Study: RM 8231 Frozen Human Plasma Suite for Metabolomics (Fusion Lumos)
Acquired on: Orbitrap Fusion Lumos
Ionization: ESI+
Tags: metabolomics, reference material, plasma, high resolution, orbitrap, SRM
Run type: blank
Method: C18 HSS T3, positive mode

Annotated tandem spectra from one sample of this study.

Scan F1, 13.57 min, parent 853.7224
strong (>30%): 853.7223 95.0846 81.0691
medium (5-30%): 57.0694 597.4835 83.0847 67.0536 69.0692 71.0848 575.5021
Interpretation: Ion C53H98NaO6+, likely [M+Na]+ of C53H98O6; structure open. Class: Glycerolipids.
Peaks:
  m/z 853.7223 C53H98NaO6+ precursor
  m/z 95.0846 C7H11+
  m/z 83.0847 C6H11+
  m/z 81.0691 C6H9+
  m/z 71.0848 C5H11+
  m/z 69.0692 C5H9+
  m/z 67.0536 C5H7+
  m/z 57.0694 C4H9+

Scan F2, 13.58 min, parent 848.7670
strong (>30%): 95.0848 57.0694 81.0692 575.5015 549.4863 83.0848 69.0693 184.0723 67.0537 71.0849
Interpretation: Formula only (level 4): ion C53H102NO6+; adduct uncertain.
Peaks:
  m/z 184.0723 C9H12O4+•
  m/z 95.0848 C7H11+
  m/z 83.0848 C6H11+
  m/z 81.0692 C6H9+
  m/z 71.0849 C5H11+
  m/z 69.0693 C5H9+
  m/z 67.0537 C5H7+
  m/z 57.0694 C4H9+

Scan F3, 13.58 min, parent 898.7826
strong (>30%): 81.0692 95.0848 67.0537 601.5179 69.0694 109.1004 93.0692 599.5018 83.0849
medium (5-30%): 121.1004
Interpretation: Level 3: TG 54:5 | C57H100O6 | [M+NH4]+.
Peaks:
  m/z 121.1004 C9H13+
  m/z 109.1004 C8H13+
  m/z 95.0848 C7H11+
  m/z 93.0692 C7H9+
  m/z 83.0849 C6H11+
  m/z 81.0692 C6H9+
  m/z 69.0694 C5H9+
  m/z 67.0537 C5H7+

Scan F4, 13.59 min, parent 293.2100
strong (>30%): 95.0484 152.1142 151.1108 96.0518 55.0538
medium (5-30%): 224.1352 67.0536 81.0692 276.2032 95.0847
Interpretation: Composition C18H29O3+; not identified further.
Peaks:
  m/z 151.1108 C10H15O+ loss of C8H14O2
  m/z 95.0847 C7H11+ loss of C11H18O3
  m/z 95.0484 C6H7O+ loss of C12H22O2
  m/z 81.0692 C6H9+
  m/z 67.0536 C5H7+
  m/z 55.0538 C4H7+

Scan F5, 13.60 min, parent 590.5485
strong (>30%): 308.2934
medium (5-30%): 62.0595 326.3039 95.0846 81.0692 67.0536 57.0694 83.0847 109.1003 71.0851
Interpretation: Ion C38H72NO3+, likely [M+H]+ of C38H71NO3; structure open.
Ranked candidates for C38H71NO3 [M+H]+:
  2-[(9Z)-octadecenoylamino]ethyl (9Z)-octadecenoate, CCCCCCCCC=CCCCCCCCC(=O)NCCOC(=O)CCCCCCCC=CCCCCCCCC 30%
  N-(2-hydroxyethyl)-N-[(Z)-octadec-9-enoyl]octadec-9-enamide, CCCCCCCCC=CCCCCCCCC(=O)N(CCO)C(=O)CCCCCCCC=CCCCCCCCC 17%
  not listed 53%
Peaks:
  m/z 326.3039 C20H40NO2+
  m/z 308.2934 C20H38NO+
  m/z 109.1003 C8H13+
  m/z 95.0846 C7H11+
  m/z 83.0847 C6H11+
  m/z 81.0692 C6H9+
  m/z 71.0851 C5H11+
  m/z 67.0536 C5H7+
  m/z 62.0595 C2H8NO+
  m/z 57.0694 C4H9+

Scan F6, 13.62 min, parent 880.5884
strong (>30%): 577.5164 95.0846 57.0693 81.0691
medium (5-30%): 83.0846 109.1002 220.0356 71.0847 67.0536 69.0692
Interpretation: Ion C45H87NO13P+, likely [M+H]+ of C45H86NO13P; structure open. Class: Glycerophospholipids.
Ranked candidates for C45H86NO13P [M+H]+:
  CCCCCCCCC=CCCCCCCCC(=O)OC(COC(=O)CCCCCCCCCCCCCCC)COP(=O)(O)OCCNCC1(O)OCC(O)C(O)C1O 30%
  not listed 70%
Peaks:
  m/z 577.5164 C37H69O4+
  m/z 220.0356 C7H11NO5P+
  m/z 109.1002 C8H13+
  m/z 95.0846 C7H11+
  m/z 83.0846 C6H11+
  m/z 81.0691 C6H9+
  m/z 71.0847 C5H11+
  m/z 69.0692 C5H9+
  m/z 67.0536 C5H7+
  m/z 57.0693 C4H9+

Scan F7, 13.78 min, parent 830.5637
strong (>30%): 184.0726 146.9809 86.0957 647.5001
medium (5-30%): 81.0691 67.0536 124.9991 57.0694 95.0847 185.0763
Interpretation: Composition C46H82NNaO8P+; not identified further. Class: Glycerophospholipids.
Peaks:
  m/z 647.5001 C43H67O4+ loss of C3H15NNaO4P
  m/z 146.9809 C2H5NaO4P+
  m/z 95.0847 C7H11+
  m/z 86.0957 C5H12N+
  m/z 81.0691 C6H9+
  m/z 67.0536 C5H7+
  m/z 57.0694 C4H9+

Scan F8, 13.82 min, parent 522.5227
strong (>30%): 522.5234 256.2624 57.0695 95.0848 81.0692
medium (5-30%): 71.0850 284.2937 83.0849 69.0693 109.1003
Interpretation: Formula only (level 4): ion C34H68NO2+; adduct uncertain.
Peaks:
  m/z 522.5234 C34H68NO2+ precursor
  m/z 284.2937 C18H38NO+
  m/z 256.2624 C16H34NO+
  m/z 109.1003 C8H13+
  m/z 95.0848 C7H11+
  m/z 83.0849 C6H11+
  m/z 81.0692 C6H9+
  m/z 71.0850 C5H11+
  m/z 69.0693 C5H9+
  m/z 57.0695 C4H9+

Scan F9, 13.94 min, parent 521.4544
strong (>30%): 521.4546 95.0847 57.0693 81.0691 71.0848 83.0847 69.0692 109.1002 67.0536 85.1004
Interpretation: Composition C33H61O4+; not identified further. Class: Glycerolipids.
Peaks:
  m/z 521.4546 C33H61O4+ precursor
  m/z 109.1002 C8H13+
  m/z 95.0847 C7H11+
  m/z 85.1004 C6H13+
  m/z 83.0847 C6H11+
  m/z 81.0691 C6H9+
  m/z 71.0848 C5H11+
  m/z 69.0692 C5H9+
  m/z 67.0536 C5H7+
  m/z 57.0693 C4H9+

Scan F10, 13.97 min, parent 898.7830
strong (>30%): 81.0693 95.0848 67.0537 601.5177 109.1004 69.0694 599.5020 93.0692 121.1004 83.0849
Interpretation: [M+NH4]+ of TG 54:5, C57H100O6 (rule-based lipid annotation).
Peaks:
  m/z 121.1004 C9H13+
  m/z 109.1004 C8H13+
  m/z 95.0848 C7H11+
  m/z 93.0692 C7H9+
  m/z 83.0849 C6H11+
  m/z 81.0693 C6H9+
  m/z 69.0694 C5H9+
  m/z 67.0537 C5H7+

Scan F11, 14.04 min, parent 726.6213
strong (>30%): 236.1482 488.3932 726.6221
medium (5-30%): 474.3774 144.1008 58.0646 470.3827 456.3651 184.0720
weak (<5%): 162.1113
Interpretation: [M+H]+ of DGTS 33:0, C43H83NO7 (rule-based lipid annotation).
Peaks:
  m/z 726.6221 C43H84NO7+ precursor
  m/z 456.3651 C26H50NO5+
  m/z 236.1482 C10H22NO5+
  m/z 162.1113 C7H16NO3+
  m/z 144.1008 C7H14NO2+
  m/z 58.0646 C3H8N+

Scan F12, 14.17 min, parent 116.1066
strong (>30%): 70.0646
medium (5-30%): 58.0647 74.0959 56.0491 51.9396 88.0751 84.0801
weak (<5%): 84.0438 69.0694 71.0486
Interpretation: Composition C6H14NO+; not identified further.
Peaks:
  m/z 88.0751 C4H10NO+ loss of C2H4
  m/z 84.0801 C5H10N+ loss of CH4O
  m/z 74.0959 C4H12N+ loss of C2H2O
  m/z 70.0646 C4H8N+ loss of C2H6O
  m/z 69.0694 C5H9+ loss of CH5NO
  m/z 58.0647 C3H8N+ loss of C3H6O
  m/z 56.0491 C3H6N+ loss of C3H8O

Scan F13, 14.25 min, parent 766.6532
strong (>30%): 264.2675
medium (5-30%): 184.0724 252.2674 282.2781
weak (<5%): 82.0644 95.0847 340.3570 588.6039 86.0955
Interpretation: Ion C46H88NO7+, likely [M+H-H2O]+ of C46H89NO8; structure open.
Peaks:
  m/z 264.2675 C18H34N+
  m/z 252.2674 C17H34N+
  m/z 184.0724 C9H12O4+•

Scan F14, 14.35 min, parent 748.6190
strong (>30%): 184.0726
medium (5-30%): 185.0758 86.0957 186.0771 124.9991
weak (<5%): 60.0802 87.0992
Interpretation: [M+H]+ of PC O-34:0, C42H86NO7P (rule-based lipid annotation). Only the total of carbons and double bonds is known.
Peaks:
  m/z 184.0726 C5H15NO4P+
  m/z 124.9991 C2H6O4P+
  m/z 86.0957 C5H12N+

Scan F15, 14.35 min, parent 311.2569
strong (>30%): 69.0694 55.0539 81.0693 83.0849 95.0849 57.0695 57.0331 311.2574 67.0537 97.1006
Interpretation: Composition C19H35O3+; not identified further. Class: Glycerolipids.
Peaks:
  m/z 311.2574 C19H35O3+ precursor
  m/z 97.1006 C7H13+
  m/z 95.0849 C7H11+
  m/z 83.0849 C6H11+
  m/z 81.0693 C6H9+
  m/z 69.0694 C5H9+
  m/z 67.0537 C5H7+
  m/z 57.0695 C4H9+
  m/z 57.0331 C3H5O+
  m/z 55.0539 C4H7+

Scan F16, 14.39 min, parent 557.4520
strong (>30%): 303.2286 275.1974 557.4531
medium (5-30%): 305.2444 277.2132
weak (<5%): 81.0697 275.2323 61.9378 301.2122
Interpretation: Ion C34H62NaO4+, likely [M+Na]+ of C34H62O4; structure open. Class: Fatty Acyls.
Ranked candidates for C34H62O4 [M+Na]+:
  FAHFA 18:2/16:0, CCCCCC=CCC=CCCCCCCCC(=O)OC(CCCCCCCC)CCCCCCC(=O)O 11%
  9-[(9Z,12Z)-octadeca-9,12-dienoyl]oxyhexadecanoic acid, CCCCCC=CCC=CCCCCCCCC(=O)OC(CCCCCCC)CCCCCCCC(=O)O 8%
  7-[(9Z,12Z)-octadeca-9,12-dienoyl]oxyhexadecanoic acid, CCCCCC=CCC=CCCCCCCCC(=O)OC(CCCCCCCCC)CCCCCC(=O)O 7%
  10-[(9Z,12Z)-octadeca-9,12-dienoyl]oxyhexadecanoic acid, CCCCCC=CCC=CCCCCCCCC(=O)OC(CCCCCC)CCCCCCCCC(=O)O 6%
  not listed 68%
Peaks:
  m/z 557.4531 C34H62NaO4+ precursor
  m/z 305.2444 C20H33O2+
  m/z 303.2286 C20H31O2+
  m/z 277.2132 C18H29O2+

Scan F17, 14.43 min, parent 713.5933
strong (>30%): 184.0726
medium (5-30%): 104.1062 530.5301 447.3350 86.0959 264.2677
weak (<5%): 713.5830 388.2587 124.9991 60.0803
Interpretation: Composition C41H82N2O5P+; not identified further.
Peaks:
  m/z 713.5830 C41H82N2O5P+ precursor
  m/z 184.0726 C5H15NO4P+
  m/z 104.1062 C5H14NO+
  m/z 86.0959 C5H12N+

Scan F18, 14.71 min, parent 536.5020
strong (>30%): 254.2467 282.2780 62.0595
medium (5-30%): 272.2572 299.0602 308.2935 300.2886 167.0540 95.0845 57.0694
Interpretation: Composition C34H66NO3+; not identified further.
Peaks:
  m/z 308.2935 C20H38NO+
  m/z 282.2780 C18H36NO+
  m/z 272.2572 C16H34NO2+
  m/z 254.2467 C16H32NO+
  m/z 95.0845 C7H11+
  m/z 62.0595 C2H8NO+
  m/z 57.0694 C4H9+

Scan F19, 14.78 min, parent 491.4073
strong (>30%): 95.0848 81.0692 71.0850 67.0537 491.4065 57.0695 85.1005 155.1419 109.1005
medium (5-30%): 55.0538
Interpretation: Composition C31H55O4+; not identified further. Class: Glycerolipids.
Peaks:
  m/z 491.4065 C31H55O4+ precursor
  m/z 155.1419 C10H19O+
  m/z 109.1005 C8H13+
  m/z 95.0848 C7H11+
  m/z 85.1005 C6H13+
  m/z 81.0692 C6H9+
  m/z 71.0850 C5H11+
  m/z 67.0537 C5H7+
  m/z 57.0695 C4H9+
  m/z 55.0538 C4H7+

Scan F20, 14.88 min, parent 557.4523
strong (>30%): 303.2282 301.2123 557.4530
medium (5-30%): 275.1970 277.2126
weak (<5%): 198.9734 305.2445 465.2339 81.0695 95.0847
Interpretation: Ion C34H62NaO4+, likely [M+Na]+ of C34H62O4; structure open. Class: Fatty Acyls.
Ranked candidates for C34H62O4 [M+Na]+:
  FAHFA 18:2/16:0, CCCCCC=CCC=CCCCCCCCC(=O)OC(CCCCCCCC)CCCCCCC(=O)O 11%
  9-[(9Z,12Z)-octadeca-9,12-dienoyl]oxyhexadecanoic acid, CCCCCC=CCC=CCCCCCCCC(=O)OC(CCCCCCC)CCCCCCCC(=O)O 8%
  7-[(9Z,12Z)-octadeca-9,12-dienoyl]oxyhexadecanoic acid, CCCCCC=CCC=CCCCCCCCC(=O)OC(CCCCCCCCC)CCCCCC(=O)O 7%
  10-[(9Z,12Z)-octadeca-9,12-dienoyl]oxyhexadecanoic acid, CCCCCC=CCC=CCCCCCCCC(=O)OC(CCCCCC)CCCCCCCCC(=O)O 6%
  not listed 68%
Peaks:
  m/z 557.4530 C34H62NaO4+ precursor
  m/z 305.2445 C20H33O2+
  m/z 303.2282 C18H32NaO2+
  m/z 301.2123 C18H30NaO2+
  m/z 277.2126 C16H30NaO2+
  m/z 275.1970 C16H28NaO2+

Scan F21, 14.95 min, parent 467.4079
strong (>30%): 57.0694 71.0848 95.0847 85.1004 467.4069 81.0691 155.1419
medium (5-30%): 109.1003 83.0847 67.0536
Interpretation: Best ion formula, uncertain: C29H55O4+.
Peaks:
  m/z 467.4069 C29H55O4+ precursor
  m/z 155.1419 C10H19O+
  m/z 109.1003 C8H13+
  m/z 95.0847 C7H11+
  m/z 85.1004 C6H13+
  m/z 83.0847 C6H11+
  m/z 81.0691 C6H9+
  m/z 71.0848 C5H11+
  m/z 67.0536 C5H7+
  m/z 57.0694 C4H9+

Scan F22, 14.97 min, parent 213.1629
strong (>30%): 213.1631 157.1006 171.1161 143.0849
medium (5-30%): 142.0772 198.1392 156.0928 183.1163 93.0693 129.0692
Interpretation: Composition C16H21+; not identified further.
Peaks:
  m/z 213.1631 C16H21+ precursor
  m/z 198.1392 C15H18+•
  m/z 183.1163 C14H15+ loss of C2H6
  m/z 171.1161 C13H15+ loss of C3H6
  m/z 157.1006 C12H13+ loss of C4H8
  m/z 156.0928 C12H12+•
  m/z 143.0849 C11H11+ loss of C5H10
  m/z 142.0772 C11H10+•
  m/z 129.0692 C10H9+ loss of C6H12
  m/z 93.0693 C7H9+ loss of C9H12

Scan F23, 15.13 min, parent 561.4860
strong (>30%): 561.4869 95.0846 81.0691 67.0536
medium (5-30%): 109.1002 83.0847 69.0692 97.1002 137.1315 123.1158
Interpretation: Composition C36H65O4+; not identified further.
Peaks:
  m/z 561.4869 C36H65O4+ precursor
  m/z 137.1315 C10H17+
  m/z 123.1158 C9H15+
  m/z 109.1002 C8H13+
  m/z 97.1002 C7H13+
  m/z 95.0846 C7H11+
  m/z 83.0847 C6H11+
  m/z 81.0691 C6H9+
  m/z 69.0692 C5H9+
  m/z 67.0536 C5H7+

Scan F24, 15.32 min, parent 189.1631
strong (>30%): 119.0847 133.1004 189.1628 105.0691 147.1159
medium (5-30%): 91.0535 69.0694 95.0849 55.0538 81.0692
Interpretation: Composition C14H21+; not identified further.
Peaks:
  m/z 189.1628 C14H21+ precursor
  m/z 147.1159 C11H15+ loss of C3H6
  m/z 133.1004 C10H13+ loss of C4H8
  m/z 119.0847 C9H11+ loss of C5H10
  m/z 105.0691 C8H9+ loss of C6H12
  m/z 95.0849 C7H11+ loss of C7H10
  m/z 91.0535 C7H7+ loss of C7H14
  m/z 81.0692 C6H9+ loss of C8H12
  m/z 69.0694 C5H9+ loss of C9H12
  m/z 55.0538 C4H7+ loss of C10H14

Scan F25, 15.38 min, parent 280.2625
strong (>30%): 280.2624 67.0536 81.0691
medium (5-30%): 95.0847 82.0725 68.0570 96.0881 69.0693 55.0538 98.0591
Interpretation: Composition C18H34NO+; not identified further. Possibly formed in the source.
Peaks:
  m/z 280.2624 C18H34NO+ precursor
  m/z 98.0591 C5H8NO+ loss of C13H26
  m/z 95.0847 C7H11+ loss of C11H23NO
  m/z 81.0691 C6H9+ loss of C12H25NO
  m/z 69.0693 C5H9+
  m/z 67.0536 C5H7+
  m/z 55.0538 C4H7+

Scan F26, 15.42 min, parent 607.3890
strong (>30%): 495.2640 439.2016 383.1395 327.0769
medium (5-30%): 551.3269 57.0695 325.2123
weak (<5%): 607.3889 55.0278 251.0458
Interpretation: Ion C38H56O4P+, likely [M+H]+ of C38H55O4P; structure open. Class: Organic phosphoric acids and derivatives.
Ranked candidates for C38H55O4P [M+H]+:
  CC(C)(C)c1ccc(OP(=O)(Oc2ccc(C(C)(C)C)cc2C(C)(C)C)Oc2ccc(C(C)(C)C)cc2C(C)(C)C)cc1 (in silico) 15%
  (2-tert-butylphenyl) bis(2,4-ditert-butylphenyl) phosphate, CC(C)(C)c1ccc(OP(=O)(Oc2ccccc2C(C)(C)C)Oc2ccc(C(C)(C)C)cc2C(C)(C)C)c(C(C)(C)C)c1 14%
  not listed 71%
Peaks:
  m/z 607.3889 C38H56O4P+ precursor
  m/z 495.2640 C30H40O4P+ loss of C8H16
  m/z 439.2016 C26H32O4P+ loss of C12H24
  m/z 57.0695 C4H9+

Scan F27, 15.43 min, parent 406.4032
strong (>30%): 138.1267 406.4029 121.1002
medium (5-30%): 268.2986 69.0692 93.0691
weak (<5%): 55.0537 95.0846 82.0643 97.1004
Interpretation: Best ion formula, uncertain: C27H52NO+.
Peaks:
  m/z 406.4029 C27H52NO+ precursor
  m/z 268.2986 C18H38N+ loss of C9H14O
  m/z 138.1267 C9H16N+
  m/z 121.1002 C9H13+
  m/z 95.0846 C7H11+
  m/z 93.0691 C7H9+
  m/z 69.0692 C5H9+
  m/z 55.0537 C4H7+

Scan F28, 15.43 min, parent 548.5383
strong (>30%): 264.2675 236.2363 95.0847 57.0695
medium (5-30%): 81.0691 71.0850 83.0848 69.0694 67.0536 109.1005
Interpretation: Fragments are those of a ceramide. Mass fits Cer 36:1;O2, C36H71NO3, as [M+H-H2O]+.
Peaks:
  m/z 264.2675 C18H34N+
  m/z 236.2363 C16H30N+
  m/z 109.1005 C8H13+
  m/z 95.0847 C7H11+
  m/z 83.0848 C6H11+
  m/z 81.0691 C6H9+
  m/z 71.0850 C5H11+
  m/z 69.0694 C5H9+
  m/z 67.0536 C5H7+
  m/z 57.0695 C4H9+

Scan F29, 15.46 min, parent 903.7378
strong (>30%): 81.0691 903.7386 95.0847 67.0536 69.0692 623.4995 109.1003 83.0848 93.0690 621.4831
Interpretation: Ion C57H100NaO6+, likely [M+Na]+ of C57H100O6; structure open. Class: Glycerolipids.
Peaks:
  m/z 903.7386 C57H100NaO6+ precursor
  m/z 623.4995 C41H67O4+
  m/z 621.4831 C41H65O4+
  m/z 109.1003 C8H13+
  m/z 95.0847 C7H11+
  m/z 93.0690 C7H9+
  m/z 83.0848 C6H11+
  m/z 81.0691 C6H9+
  m/z 69.0692 C5H9+
  m/z 67.0536 C5H7+

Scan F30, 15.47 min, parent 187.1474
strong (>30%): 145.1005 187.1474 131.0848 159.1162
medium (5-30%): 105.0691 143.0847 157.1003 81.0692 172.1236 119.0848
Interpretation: Composition C14H19+; not identified further.
Peaks:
  m/z 187.1474 C14H19+ precursor
  m/z 172.1236 C13H16+•
  m/z 159.1162 C12H15+ loss of C2H4
  m/z 157.1003 C12H13+ loss of C2H6
  m/z 145.1005 C11H13+ loss of C3H6
  m/z 143.0847 C11H11+ loss of C3H8
  m/z 131.0848 C10H11+ loss of C4H8
  m/z 119.0848 C9H11+ loss of C5H8
  m/z 105.0691 C8H9+ loss of C6H10
  m/z 81.0692 C6H9+ loss of C8H10
